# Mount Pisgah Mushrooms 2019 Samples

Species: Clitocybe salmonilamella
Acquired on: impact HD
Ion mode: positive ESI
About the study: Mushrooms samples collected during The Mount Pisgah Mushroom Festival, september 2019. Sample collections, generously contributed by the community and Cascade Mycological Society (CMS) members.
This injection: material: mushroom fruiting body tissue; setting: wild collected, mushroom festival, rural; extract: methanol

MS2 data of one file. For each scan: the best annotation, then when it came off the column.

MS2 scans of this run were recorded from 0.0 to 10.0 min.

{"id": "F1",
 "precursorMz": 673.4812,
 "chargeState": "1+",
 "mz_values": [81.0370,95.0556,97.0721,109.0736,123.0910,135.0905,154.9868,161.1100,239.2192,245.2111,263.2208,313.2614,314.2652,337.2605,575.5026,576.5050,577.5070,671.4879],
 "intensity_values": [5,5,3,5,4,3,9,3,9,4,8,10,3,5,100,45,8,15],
 "ann": ["","","","","","","","","","C14H29O3+","C14H31O4+","","","","C37H67O4+","","",""]}
Assignment: Ion C37H70O8P+, likely [M+H]+ of C37H69O8P; structure open. Class: Glycerophospholipids. Observed at 7.0 min.

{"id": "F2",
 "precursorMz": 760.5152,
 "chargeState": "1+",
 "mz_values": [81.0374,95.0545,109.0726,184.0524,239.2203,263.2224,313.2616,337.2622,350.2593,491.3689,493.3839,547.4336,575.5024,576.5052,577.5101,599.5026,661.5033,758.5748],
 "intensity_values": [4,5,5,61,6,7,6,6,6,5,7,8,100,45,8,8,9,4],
 "ann": ["","","","","","C14H31O4+","","","","","","C34H59O5+","C37H67O4+","","","C39H67O4+","C40H69O7+",""]}
Assignment: Lipid: PS 34:2 (C40H74NO10P, [M+H]+). Observed at 6.5 min.

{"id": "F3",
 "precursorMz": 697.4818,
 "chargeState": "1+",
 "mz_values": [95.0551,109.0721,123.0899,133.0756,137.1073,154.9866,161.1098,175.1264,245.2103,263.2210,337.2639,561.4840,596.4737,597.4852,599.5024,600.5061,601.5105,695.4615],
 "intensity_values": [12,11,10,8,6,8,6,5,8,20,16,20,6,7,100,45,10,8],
 "ann": ["","","","","","","","","C14H29O3+","C14H31O4+","","","","C39H65O4+","C39H67O4+","","",""]}
Assignment: Ion C39H70O8P+, likely [M+H]+ of C39H69O8P; structure open. Class: Glycerophospholipids. Observed at 6.4 min.

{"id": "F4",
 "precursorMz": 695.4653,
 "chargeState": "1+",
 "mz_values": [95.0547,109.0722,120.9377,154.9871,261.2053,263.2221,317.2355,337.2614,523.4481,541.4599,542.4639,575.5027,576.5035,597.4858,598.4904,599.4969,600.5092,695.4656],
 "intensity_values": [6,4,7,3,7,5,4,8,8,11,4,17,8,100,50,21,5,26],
 "ann": ["","","","","C14H29O4+","C14H31O4+","","","","","","C35H68NaO4+","","C37H66NaO4+","C37H67NaO4+•","","","precursor"]}
Assignment: Lipid PA 34:2 (C37H69O8P, [M+Na]+); chains and positions are not fixed. Another ion of the same compound would help confirm this. Observed at 6.9 min.

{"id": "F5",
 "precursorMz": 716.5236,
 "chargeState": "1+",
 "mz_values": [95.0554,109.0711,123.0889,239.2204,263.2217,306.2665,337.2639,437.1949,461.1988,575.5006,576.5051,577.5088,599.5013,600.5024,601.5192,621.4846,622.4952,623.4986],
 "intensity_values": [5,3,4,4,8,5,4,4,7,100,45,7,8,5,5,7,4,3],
 "ann": ["","","","","C14H31O4+","","","","","C37H67O4+","","","","","","C34H70O7P+","",""]}
Assignment: phosphatidylethanolamine; PE 34:2; C39H74NO8P; [M+H]+. Only the total of carbons and double bonds is known. Observed at 7.3 min.
